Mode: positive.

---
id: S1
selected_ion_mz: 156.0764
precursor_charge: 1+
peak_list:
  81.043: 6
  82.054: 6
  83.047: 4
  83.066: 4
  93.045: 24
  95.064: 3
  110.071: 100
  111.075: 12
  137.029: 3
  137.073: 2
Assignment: Neutral formula C6H9N3O2 ([M+H]+); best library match histidine, SMILES NC(Cc1cnc[nH]1)C(=O)O. (Organic acids and derivatives > Carboxylic acids and derivatives). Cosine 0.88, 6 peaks. It comes off at 0.2 min.

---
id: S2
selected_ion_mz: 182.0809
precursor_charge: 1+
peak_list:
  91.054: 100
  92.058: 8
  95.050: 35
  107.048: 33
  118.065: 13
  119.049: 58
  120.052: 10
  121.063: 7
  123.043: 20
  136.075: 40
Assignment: Tyrosine, C9H11NO3, [M+H]+, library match (level 2). SMILES NC(Cc1ccc(O)cc1)C(=O)O. Compound class: Carboxylic acids and derivatives. It comes off at 0.3 min.

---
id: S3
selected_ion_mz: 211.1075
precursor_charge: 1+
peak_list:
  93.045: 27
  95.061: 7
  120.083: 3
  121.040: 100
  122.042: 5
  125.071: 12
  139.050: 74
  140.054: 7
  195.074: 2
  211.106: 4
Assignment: Ion C10H15N2O3+, likely [M+H]+ of C10H14N2O3; structure open. Estimated probability 0.99. It comes off at 0.4 min.
Possible structures for C10H14N2O3 [M+H]+ (probability): COCCCOC(=O)C=Cc1cnc[nH]1 (in silico), p=0.12; CC(O)C(C)OC(=O)C=Cc1cnc[nH]1 (in silico), p=0.03; not listed, p=0.85

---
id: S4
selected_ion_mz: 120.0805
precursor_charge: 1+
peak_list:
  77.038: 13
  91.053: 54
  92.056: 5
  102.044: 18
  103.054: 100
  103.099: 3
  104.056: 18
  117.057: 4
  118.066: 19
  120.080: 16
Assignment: Composition C8H10N+; not identified further. Estimated probability 1.00. It comes off at 0.5 min.

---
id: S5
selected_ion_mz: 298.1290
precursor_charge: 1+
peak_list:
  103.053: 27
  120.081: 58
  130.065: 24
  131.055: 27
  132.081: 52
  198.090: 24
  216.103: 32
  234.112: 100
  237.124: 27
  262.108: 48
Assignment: Ion C14H20NO6+, likely [M+H]+ of C14H19NO6; structure open. Likely class: Carboxylic acids and derivatives. Estimated probability 0.96. It comes off at 0.5 min.
Possible structures for C14H19NO6 [M+H]+ (probability): O=C(O)C(Cc1ccccc1)NCC1(O)OCC(O)C1O, p=0.28; O=CC(NC(Cc1ccccc1)C(=O)O)C(O)C(O)CO (in silico), p=0.05; O=C(O)C(Cc1ccccc1)N=CC(O)C(O)C(O)CO (in silico), p=0.03; not listed, p=0.64

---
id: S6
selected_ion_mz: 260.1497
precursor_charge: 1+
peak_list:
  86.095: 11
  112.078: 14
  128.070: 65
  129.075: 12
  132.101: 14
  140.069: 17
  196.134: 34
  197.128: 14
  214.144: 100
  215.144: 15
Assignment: Ion C12H22NO5+, likely [M+H]+ of C12H21NO5; structure open. Likely class: Carboxylic acids and derivatives. Estimated probability 0.91. It comes off at 0.5 min.
Possible structures for C12H21NO5 [M+H]+ (probability): CC(=O)C(CCC(=O)O)NC(CC(C)C)C(=O)O (in silico), p=0.17; not listed, p=0.83

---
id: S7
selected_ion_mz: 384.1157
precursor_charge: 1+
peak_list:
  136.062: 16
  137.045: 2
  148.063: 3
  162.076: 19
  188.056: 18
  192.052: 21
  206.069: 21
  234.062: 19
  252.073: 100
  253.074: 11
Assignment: [M+H]+ of S-N6-succinyladenosine (C14H17N5O8); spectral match. O=C(O)CC(Nc1ncnc2c1ncn2C1OC(CO)C(O)C1O)C(=O)O. Belongs to Purine nucleosides. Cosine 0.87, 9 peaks. It comes off at 0.6 min.

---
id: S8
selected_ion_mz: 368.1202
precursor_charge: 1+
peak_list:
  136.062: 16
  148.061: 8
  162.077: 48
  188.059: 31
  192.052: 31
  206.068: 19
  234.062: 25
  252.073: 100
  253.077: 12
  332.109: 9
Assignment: Ion C14H18N5O7+, likely [M+H]+ of C14H17N5O7; structure open. Likely class: Purine nucleosides. Estimated probability 0.96. It comes off at 0.7 min.
Possible structures for C14H17N5O7 [M+H]+ (probability): O=C(O)CC(Nc1ncnc2c1ncn2C1CC(O)C(CO)O1)C(=O)O (in silico), p=0.22; not listed, p=0.78

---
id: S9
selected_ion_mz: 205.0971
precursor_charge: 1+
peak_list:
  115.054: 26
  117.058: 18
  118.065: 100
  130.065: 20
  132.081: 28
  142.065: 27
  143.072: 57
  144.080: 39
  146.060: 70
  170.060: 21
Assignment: [M+H]+ of Tryptophan (C11H12N2O2); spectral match. NC(Cc1c[nH]c2ccccc12)C(=O)O. Compound class: Organoheterocyclic compounds > Indoles and derivatives. It comes off at 0.8 min.

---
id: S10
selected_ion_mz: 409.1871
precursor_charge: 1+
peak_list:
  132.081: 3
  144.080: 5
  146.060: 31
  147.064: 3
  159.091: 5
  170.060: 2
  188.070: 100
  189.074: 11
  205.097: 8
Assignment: Composition C22H25N4O4+; not identified further. Likely class: Indoles and derivatives. Estimated probability 0.99. It comes off at 0.8 min.
Possible structures for C11H12N2O2 [2M+H]+ (probability): Tryptophan, NC(Cc1c[nH]c2ccccc12)C(=O)O, p=0.30; not listed, p=0.70

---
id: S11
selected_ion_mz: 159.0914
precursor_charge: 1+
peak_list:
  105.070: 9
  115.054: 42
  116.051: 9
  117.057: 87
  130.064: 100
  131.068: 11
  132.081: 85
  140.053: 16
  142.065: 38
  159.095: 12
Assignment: Ion C10H11N2+, likely [M+H]+ of C10H10N2; structure open. Likely class: Indoles and derivatives. Estimated probability 0.94. It comes off at 0.9 min.
Possible structures for C10H10N2 [M+H]+ (probability): 1,2,3,4-tetrahydropyrrolo[2,3-b]indole, c1ccc2c3c([nH]c2c1)NCC3, p=0.39; 3-(aziridin-2-yl)-1H-indole, c1ccc2c(C3CN3)c[nH]c2c1, p=0.10; 2-(1H-indol-3-yl)ethanimine, N=CCc1c[nH]c2ccccc12, p=0.06; not listed, p=0.45

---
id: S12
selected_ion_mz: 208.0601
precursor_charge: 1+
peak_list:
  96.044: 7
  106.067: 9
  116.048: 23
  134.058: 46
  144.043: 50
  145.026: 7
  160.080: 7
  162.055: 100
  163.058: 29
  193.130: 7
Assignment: Composition C10H10NO4+; not identified further. Another ion of the same compound would help confirm this. Estimated probability 0.95. It comes off at 1.3 min.

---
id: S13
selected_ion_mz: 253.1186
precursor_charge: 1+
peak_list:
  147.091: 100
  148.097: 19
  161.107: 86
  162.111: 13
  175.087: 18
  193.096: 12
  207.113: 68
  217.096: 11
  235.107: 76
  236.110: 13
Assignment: Ion C12H17N2O4+, likely [M+H]+ of C12H16N2O4; structure open. Likely class: Diazines. Estimated probability 0.99. It comes off at 2.7 min.
Possible structures for C12H16N2O4 [M+H]+ (probability): 3-ethyl-2,5-pyrazinedipropanoic acid, CCc1nc(CCC(=O)O)cnc1CCC(=O)O, p=0.43; Cc1nc(CCC(=O)O)c(C)nc1CCC(=O)O, p=0.11; O=C(O)CCCc1cnc(CCCC(=O)O)cn1 (in silico), p=0.03; not listed, p=0.43

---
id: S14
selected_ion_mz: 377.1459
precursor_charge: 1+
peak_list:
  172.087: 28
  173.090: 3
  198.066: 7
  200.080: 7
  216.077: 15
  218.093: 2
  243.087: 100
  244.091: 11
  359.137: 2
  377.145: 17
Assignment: Neutral formula C17H20N4O6 ([M+H]+); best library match Riboflavin, SMILES Cc1cc2nc3c(O)nc(=O)nc-3n(CC(O)C(O)C(O)CO)c2cc1C. Belongs to Organoheterocyclic compounds > Pteridines and derivatives. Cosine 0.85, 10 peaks. It comes off at 2.8 min.

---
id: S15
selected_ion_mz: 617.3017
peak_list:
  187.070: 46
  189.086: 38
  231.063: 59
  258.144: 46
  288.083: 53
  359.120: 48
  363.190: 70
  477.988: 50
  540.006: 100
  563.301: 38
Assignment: No annotation. It comes off at 2.8 min.

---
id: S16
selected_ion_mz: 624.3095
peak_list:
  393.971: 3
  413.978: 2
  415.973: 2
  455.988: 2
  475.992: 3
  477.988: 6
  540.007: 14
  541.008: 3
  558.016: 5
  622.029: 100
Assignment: No confident match or formula. It comes off at 2.9 min.

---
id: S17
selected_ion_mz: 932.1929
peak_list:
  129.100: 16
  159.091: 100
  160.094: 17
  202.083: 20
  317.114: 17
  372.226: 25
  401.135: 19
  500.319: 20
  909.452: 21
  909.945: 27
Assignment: No annotation. It comes off at 4.0 min.

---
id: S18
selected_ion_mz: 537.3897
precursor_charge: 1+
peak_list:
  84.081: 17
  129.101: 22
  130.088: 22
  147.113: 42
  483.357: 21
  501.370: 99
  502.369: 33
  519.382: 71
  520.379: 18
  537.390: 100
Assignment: Ion C30H53N2O6+, likely [M+H]+ of C30H52N2O6; structure open. Likely class: Steroids and steroid derivatives. Estimated probability 0.93. It comes off at 4.0 min.

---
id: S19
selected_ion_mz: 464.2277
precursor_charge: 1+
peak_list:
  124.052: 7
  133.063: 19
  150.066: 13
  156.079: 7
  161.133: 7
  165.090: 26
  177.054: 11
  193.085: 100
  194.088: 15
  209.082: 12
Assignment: Ion C24H34NO8+, likely [M+NH4]+ of C24H30O8; structure open. Estimated probability 0.96. It comes off at 4.1 min.
Possible structures for C24H30O8 [M+NH4]+ (probability): C=CCc1cc(OC)c(OC(C)C(OC(C)=O)c2cc(OC)c(O)c(OC)c2)c(OC)c1 (in silico), p=0.08; C=CCc1cc(OC)c(OC(C)C(OC(C)=O)c2cc(O)c(OC)c(OC)c2)c(OC)c1 (in silico), p=0.05; not listed, p=0.87

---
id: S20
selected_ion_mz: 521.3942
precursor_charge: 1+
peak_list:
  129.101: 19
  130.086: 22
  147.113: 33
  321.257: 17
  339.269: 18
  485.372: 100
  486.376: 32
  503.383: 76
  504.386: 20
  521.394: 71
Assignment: Lys-DCA, C30H52N2O5, [M+H]+, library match (level 2). SMILES CC12C(O)CC3C(CCC4CC(O)CCC43C)C1CCC2C(C)CCC(=O)NC(CCCCN)C(=O)O Alternative with the same formula: Lys-HDCA (CC(CCC(=O)NC(CCCCN)C(=O)O)C1CCC2C3CC(O)C4CC(O)CCC4(C)C3CCC12C). It comes off at 4.8 min.

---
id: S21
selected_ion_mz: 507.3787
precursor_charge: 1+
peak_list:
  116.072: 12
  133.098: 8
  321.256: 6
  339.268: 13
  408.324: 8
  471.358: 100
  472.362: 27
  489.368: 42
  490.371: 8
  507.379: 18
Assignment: Ion C29H51N2O5+, likely [M+H]+ of C29H50N2O5; structure open. Likely class: Steroids and steroid derivatives. Estimated probability 0.96. It comes off at 4.8 min.
Possible structures for C29H50N2O5 [M+H]+ (probability): CC(CCC(=O)NCCCC(N)C(=O)O)C1CCC2C3CC(O)C4CC(O)CCC4(C)C3CCC12C (in silico), p=0.05; Ornithine-DCA, CC(CCC(=O)NC(CCCN)C(=O)O)C1CCC2C3CCC4CC(O)CCC4(C)C3CC(O)C12C (in silico), p=0.03; CC(CCC(=O)NCCCC(N)C(=O)O)C1CCC2C3CCC4CC(O)CCC4(C)C3CC(O)C12C (in silico), p=0.03; not listed, p=0.89

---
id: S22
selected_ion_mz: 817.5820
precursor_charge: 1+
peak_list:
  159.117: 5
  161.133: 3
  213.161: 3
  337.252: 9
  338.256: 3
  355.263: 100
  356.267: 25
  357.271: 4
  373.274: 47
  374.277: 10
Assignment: Composition C48H81O10+; not identified further. Likely class: Steroids and steroid derivatives. Estimated probability 1.00. It comes off at 4.8 min.
Possible structures for C24H40O5 [2M+H]+ (probability): cholic acid, CC(CCC(=O)O)C1CCC2C3C(O)CC4CC(O)CCC4(C)C3CC(O)C12C, p=0.30; not listed, p=0.70

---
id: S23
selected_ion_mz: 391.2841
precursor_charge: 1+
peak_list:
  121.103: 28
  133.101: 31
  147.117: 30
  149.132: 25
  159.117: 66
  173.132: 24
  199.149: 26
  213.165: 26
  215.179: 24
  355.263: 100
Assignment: Ion C24H39O4+, likely [M+H]+ of C24H38O4; structure open. Likely class: Steroids and steroid derivatives. Estimated probability 0.81. It comes off at 4.8 min.
Possible structures (probability): CC(CCC(=O)O)C1CCC2C3CC(=O)C4CC(O)CCC4(C)C3CCC12C as [M+H]+, p=0.16; 3beta,7beta-Dihydroxychol-5-en-24-oic Acid, CC(CCC(=O)O)C1CCC2C3C(O)C=C4CC(O)CCC4(C)C3CCC12C as [M+H]+, p=0.06; Muricholic acid, CC(CCC(=O)O)C1CCC2C3C(O)C(O)C4CC(O)CCC4(C)C3CCC12C as [M+H-H2O]+, p=0.04; 12alpha-hydroxy-3-oxo-5beta-cholan-24-oate, CC(CCC(=O)O)C1CCC2C3CCC4CC(=O)CCC4(C)C3CC(O)C12C as [M+H]+, p=0.04; not listed, p=0.70

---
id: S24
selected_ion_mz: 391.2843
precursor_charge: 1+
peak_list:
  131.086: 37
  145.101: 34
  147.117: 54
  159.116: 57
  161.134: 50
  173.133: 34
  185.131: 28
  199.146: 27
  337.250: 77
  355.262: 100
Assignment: Ion C24H39O4+, likely [M+H]+ of C24H38O4; structure open. Likely class: Steroids and steroid derivatives. Estimated probability 0.79. It comes off at 4.8 min.
Possible structures (probability): CC(CCC(=O)O)C1CCC2C3CC(=O)C4CC(O)CCC4(C)C3CCC12C as [M+H]+, p=0.16; 3beta,7beta-Dihydroxychol-5-en-24-oic Acid, CC(CCC(=O)O)C1CCC2C3C(O)C=C4CC(O)CCC4(C)C3CCC12C as [M+H]+, p=0.06; Muricholic acid, CC(CCC(=O)O)C1CCC2C3C(O)C(O)C4CC(O)CCC4(C)C3CCC12C as [M+H-H2O]+, p=0.04; 12alpha-hydroxy-3-oxo-5beta-cholan-24-oate, CC(CCC(=O)O)C1CCC2C3CCC4CC(=O)CCC4(C)C3CC(O)C12C as [M+H]+, p=0.04; not listed, p=0.70

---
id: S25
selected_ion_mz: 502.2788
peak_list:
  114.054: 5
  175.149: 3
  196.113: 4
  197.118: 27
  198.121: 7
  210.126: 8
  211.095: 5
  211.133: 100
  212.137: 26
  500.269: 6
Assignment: No confident match or formula. It comes off at 4.9 min.

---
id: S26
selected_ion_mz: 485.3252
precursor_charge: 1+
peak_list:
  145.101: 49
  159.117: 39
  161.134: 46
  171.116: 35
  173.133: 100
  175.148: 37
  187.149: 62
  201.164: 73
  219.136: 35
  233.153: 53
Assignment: Ion C30H45O5+, likely [M+H]+ of C30H44O5; structure open. Likely class: Prenol lipids. Estimated probability 0.79. It comes off at 5.0 min.

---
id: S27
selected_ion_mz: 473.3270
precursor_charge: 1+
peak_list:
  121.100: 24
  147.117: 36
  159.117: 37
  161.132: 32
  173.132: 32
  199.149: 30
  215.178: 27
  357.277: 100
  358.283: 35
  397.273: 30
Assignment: Composition C29H45O5+; not identified further. Estimated probability 1.00. It comes off at 5.1 min.

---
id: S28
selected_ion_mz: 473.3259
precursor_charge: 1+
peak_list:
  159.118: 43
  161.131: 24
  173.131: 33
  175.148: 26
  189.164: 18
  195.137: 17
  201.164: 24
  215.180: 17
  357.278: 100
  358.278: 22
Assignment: Composition C29H45O5+; not identified further. Estimated probability 1.00. It comes off at 5.1 min.

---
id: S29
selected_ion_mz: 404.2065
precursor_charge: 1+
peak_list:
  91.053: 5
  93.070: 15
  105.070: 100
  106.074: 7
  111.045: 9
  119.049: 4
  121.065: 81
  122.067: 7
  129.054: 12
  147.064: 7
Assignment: Ion C22H30NO6+, likely [M+NH4]+ of C22H26O6; structure open. Estimated probability 0.95. It comes off at 5.3 min.
Possible structures for C22H26O6 [M+NH4]+ (probability): Cc1ccc(C2OC3COC(c4ccc(C)cc4)OC3C(C(O)CO)O2)cc1, p=0.47; Cc1ccc(C2OCC(C(O)C(O)C3COC(c4ccc(C)cc4)O3)O2)cc1, p=0.09; Cc1ccccc1C1OC2COC(c3ccccc3C)OC2C(C(O)CO)O1, p=0.04; Cc1ccc(C2OCC(C3OC(c4ccc(C)cc4)OC3C(O)CO)O2)cc1, p=0.03; not listed, p=0.37

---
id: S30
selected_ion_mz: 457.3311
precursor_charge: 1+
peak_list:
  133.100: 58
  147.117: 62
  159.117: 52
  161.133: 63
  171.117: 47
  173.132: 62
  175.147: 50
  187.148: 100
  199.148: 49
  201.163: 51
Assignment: Ion C29H45O4+, likely [M+H]+ of C29H44O4; structure open. Estimated probability 0.84. It comes off at 5.4 min.
Possible structures for C29H44O4 [M+H]+ (probability): 30-Norhederagenin, C=C1CCC2(C(=O)O)CCC3(C)C(=CCC4C5(C)CCC(O)C(C)(CO)C5CCC43C)C2C1, p=0.17; not listed, p=0.83

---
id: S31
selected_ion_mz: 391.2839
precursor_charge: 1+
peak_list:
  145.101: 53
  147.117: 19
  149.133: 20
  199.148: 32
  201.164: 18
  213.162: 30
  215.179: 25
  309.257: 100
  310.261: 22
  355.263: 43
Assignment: Putatively 12-Ketolithocholic acid (C24H38O4, [M+H]+): CC(CCC(=O)O)C1CCC2C3CCC4CC(O)CCC4(C)C3CC(=O)C12C. (Steroids and steroid derivatives). It comes off at 5.7 min.

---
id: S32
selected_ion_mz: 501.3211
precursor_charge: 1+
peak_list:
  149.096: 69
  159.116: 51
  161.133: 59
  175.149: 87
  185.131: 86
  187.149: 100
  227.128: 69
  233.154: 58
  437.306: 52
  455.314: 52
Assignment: Composition C30H45O6+; not identified further. Estimated probability 1.00. It comes off at 5.7 min.

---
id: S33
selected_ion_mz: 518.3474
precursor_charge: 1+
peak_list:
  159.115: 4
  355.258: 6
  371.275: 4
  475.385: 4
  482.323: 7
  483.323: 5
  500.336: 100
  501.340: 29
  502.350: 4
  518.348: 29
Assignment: Ion formula probably C30H48NO6+. Estimated probability 0.51. It comes off at 5.7 min.

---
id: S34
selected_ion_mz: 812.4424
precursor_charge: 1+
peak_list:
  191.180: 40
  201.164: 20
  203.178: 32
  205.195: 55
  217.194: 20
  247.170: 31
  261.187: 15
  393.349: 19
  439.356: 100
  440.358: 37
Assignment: Ion C41H66NO15+, likely [M+NH4]+ of C41H62O15; structure open. Likely class: Prenol lipids. Estimated probability 0.91. It comes off at 6.1 min.
Possible structures for C41H62O15 [M+NH4]+ (probability): Betavulgaroside IV, CC1(C)CCC2(C(=O)O)CCC3(C)C(=CCC4C5(C)CCC(OC6OC(C(=O)O)C(O)C(OC(OCC(=O)O)C(O)C(=O)O)C6O)C(C)(C)C5CCC43C)C2C1, p=0.48; CC1C(OC2OC(C(=O)O)C(O)C(O)C2OC2OC(C(=O)O)C(O)C(O)C2O)CCC2(C)C1CCC1(C)C2CC=C2C3CC(C)(C(=O)O)CCC3(C)CCC21C, p=0.09; not listed, p=0.43

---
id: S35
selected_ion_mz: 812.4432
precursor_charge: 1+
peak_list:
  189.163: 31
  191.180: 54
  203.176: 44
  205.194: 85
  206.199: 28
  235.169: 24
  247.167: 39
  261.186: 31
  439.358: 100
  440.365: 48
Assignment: Composition C41H66NO15+; not identified further. Likely class: Prenol lipids. Estimated probability 0.92. It comes off at 6.1 min.

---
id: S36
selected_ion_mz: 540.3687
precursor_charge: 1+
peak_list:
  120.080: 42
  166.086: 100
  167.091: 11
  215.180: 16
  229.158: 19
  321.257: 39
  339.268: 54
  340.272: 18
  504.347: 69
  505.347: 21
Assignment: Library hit: Phe-DCA; C33H49NO5; [M+H]+; CC(CCC(=O)NC(Cc1ccccc1)C(=O)O)C1CCC2C3CCC4CC(O)CCC4(C)C3CC(O)C12C. Alternative with the same formula: Phenylalanine conjugated chenodeoxycholic acid (CC(CCC(=O)NC(Cc1ccccc1)C(=O)O)C1CCC2C3C(O)CC4CC(O)CCC4(C)C3CCC12C). It comes off at 6.3 min.

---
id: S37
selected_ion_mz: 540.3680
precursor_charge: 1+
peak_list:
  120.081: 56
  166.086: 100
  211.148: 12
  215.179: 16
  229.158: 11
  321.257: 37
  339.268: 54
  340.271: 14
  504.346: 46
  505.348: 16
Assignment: Phe-DCA, C33H49NO5, [M+H]+, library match (level 2). SMILES C12CCC3CC(O)CCC3(C)C1CC(O)C1(C)C(C(C)CCC(=O)NC(Cc3ccccc3)C(=O)O)CCC21 The spectrum does not separate it from Phenylalanine conjugated chenodeoxycholic acid (CC(CCC(=O)NC(Cc1ccccc1)C(=O)O)C1CCC2C3C(O)CC4CC(O)CCC4(C)C3CCC12C). It comes off at 6.3 min.

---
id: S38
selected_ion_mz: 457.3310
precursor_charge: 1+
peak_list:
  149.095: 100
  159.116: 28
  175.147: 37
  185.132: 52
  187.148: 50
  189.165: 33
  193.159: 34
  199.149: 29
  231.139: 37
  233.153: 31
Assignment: Composition C29H45O4+; not identified further. Estimated probability 1.00. It comes off at 6.4 min.

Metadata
Source: Mus musculus
Acquired on: impact
Study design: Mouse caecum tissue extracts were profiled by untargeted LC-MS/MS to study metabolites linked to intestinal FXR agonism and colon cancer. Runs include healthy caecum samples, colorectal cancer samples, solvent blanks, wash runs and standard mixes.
Run details: material: caecum tissue; method: C18 RP-UHPLC, Bruker Maxis Impact, positive ESI; health: healthy; extract: methanol-water (1:1)
Title: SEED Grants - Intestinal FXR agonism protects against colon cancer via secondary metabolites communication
